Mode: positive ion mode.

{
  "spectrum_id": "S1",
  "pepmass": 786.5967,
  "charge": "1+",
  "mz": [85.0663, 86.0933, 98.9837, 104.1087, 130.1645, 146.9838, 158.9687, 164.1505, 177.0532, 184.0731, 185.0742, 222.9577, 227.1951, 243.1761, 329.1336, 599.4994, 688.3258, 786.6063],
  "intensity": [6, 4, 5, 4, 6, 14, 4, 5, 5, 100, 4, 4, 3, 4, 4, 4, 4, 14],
  "label": ["", "", "H4O4P+", "", "", "C4H4O4P+", "CH4O7P+", "", "C10H9O3+", "C5H15NO4P+", "", "", "", "", "", "", "", "C44H85NO8P+ precursor"]
}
Ion formula C44H85NO8P+; adduct and structure open. Class: Glycerophospholipids. It comes off at 16.9 min.

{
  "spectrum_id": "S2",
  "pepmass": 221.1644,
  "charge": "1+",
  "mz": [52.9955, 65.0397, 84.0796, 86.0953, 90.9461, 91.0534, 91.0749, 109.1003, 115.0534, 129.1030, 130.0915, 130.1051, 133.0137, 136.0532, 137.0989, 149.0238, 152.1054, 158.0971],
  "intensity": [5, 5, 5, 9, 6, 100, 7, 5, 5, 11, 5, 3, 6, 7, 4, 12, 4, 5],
  "label": ["", "", "C5H10N+", "C5H12N+", "", "C7H7+", "", "C8H13+", "C9H7+", "C6H13N2O+ (C7H8 lost)", "", "", "", "", "", "", "C9H14NO+ (C4H7N lost)", "C11H12N+ (C2H9NO lost)"]
}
C13H21N2O+; most likely C13H20N2O as [M+H]+. No structure assigned. It comes off at 25.3 min.

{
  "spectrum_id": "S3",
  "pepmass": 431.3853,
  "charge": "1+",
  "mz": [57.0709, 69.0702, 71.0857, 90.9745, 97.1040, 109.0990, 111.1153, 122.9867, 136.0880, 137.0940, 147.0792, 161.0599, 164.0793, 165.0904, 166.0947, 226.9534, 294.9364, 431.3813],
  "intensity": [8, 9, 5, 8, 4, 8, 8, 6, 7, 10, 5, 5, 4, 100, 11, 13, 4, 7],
  "label": ["C4H9+", "C5H9+", "C5H11+", "", "", "", "", "", "", "", "C10H11O+", "", "", "C10H13O2+", "", "", "", ""]
}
Ion formula C29H51O2+; adduct and structure open. It comes off at 16.8 min.

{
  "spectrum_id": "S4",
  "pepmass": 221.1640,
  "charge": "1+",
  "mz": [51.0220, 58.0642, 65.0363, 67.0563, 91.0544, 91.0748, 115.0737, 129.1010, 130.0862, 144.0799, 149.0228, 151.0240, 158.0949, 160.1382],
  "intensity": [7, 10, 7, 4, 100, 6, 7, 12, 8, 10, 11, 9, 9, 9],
  "label": ["C4H3+", "C3H8N+", "", "", "C7H7+", "", "", "C6H13N2O+ (C7H8 lost)", "", "C10H10N+ (C3H11NO lost)", "", "", "C11H12N+ (C2H9NO lost)", ""]
}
Ion formula C13H21N2O+; adduct and structure open. It comes off at 15.1 min.

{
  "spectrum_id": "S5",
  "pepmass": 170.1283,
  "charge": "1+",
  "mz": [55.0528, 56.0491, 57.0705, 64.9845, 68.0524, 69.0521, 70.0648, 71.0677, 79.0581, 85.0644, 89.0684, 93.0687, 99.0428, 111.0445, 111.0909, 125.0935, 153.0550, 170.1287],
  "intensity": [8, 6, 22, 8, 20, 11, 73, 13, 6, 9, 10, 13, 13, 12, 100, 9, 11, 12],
  "label": ["", "C3H6N+", "C4H9+", "", "", "", "C4H8N+", "", "", "C5H9O+ (C3H7N3 lost)", "", "C7H9+ (CH7N3O lost)", "", "", "C6H11N2+ (C2H5NO lost)", "", "", "C8H16N3O+ precursor"]
}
C8H16N3O+; most likely C8H15N3O as [M+H]+. No structure assigned. It comes off at 22.2 min.
Possible structures for C8H15N3O [M+H]+ (probability): 1-(3-amino-3,8-diazabicyclo[3.2.1]octan-8-yl)ethanone, CC(=O)N1C2CCC1CN(N)C2 (0.13) | something else (0.87)

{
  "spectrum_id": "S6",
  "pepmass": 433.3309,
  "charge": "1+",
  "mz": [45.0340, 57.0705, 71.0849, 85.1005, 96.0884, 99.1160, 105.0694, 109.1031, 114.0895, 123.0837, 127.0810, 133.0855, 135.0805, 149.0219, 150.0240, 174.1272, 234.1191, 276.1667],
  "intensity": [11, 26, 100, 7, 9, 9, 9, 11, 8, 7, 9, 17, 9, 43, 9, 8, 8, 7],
  "label": ["C2H5O+", "C4H9+", "C5H11+", "C6H13+", "", "C7H15+", "C8H9+", "", "", "", "", "", "C9H11O+", "C8H5O3+", "", "", "", ""]
}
Ion formula C27H45O4+; adduct and structure open. It comes off at 15.2 min.

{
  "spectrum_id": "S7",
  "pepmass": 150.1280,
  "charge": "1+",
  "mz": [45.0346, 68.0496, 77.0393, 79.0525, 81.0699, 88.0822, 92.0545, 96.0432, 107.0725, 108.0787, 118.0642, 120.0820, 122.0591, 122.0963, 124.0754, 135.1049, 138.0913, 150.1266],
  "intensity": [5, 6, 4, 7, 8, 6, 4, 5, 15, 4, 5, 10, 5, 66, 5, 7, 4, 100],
  "label": ["", "C4H6N+ (C6H10 lost)", "C6H5+ (C4H11N lost)", "", "C6H9+ (C4H7N lost)", "", "", "", "C7H9N+•", "", "", "", "", "C8H12N+ (C2H4 lost)", "", "C9H13N+•", "", "C10H16N+ precursor"]
}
Ion formula C10H16N+; adduct and structure open. It comes off at 27.6 min.

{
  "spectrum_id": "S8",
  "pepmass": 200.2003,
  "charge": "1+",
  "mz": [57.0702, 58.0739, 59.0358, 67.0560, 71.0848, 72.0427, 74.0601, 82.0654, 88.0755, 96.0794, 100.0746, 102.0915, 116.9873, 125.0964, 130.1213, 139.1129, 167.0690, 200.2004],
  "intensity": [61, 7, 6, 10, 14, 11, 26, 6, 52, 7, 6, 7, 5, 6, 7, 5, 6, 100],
  "label": ["C4H9+", "", "", "", "C5H11+", "", "C3H8NO+", "C5H8N+", "C4H10NO+", "C6H10N+", "C5H10NO+", "C5H12NO+ (C7H14 lost)", "", "", "C7H16NO+ (C5H10 lost)", "", "", "C12H26NO+ precursor"]
}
C12H26NO+; most likely C12H25NO as [M+H]+. No structure assigned. It comes off at 6.3 min.
Possible structures for C12H25NO [M+H]+ (probability): Dodecanamide, CCCCCCCCCCCC(N)=O (0.47) | something else (0.53)

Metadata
Sample origin: Nepenthes x ventrata
MS platform: Bruker Daltonics maXis series
Preparation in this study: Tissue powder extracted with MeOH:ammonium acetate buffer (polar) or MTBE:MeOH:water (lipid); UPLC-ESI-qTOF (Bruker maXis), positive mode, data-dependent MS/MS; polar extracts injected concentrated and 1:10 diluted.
Material: leaf blade
Treatment: untreated (no prey)
Time: 0 h
Extract: non-polar (MTBE)
Method: diluted 1:10 injection, positive mode
Dataset: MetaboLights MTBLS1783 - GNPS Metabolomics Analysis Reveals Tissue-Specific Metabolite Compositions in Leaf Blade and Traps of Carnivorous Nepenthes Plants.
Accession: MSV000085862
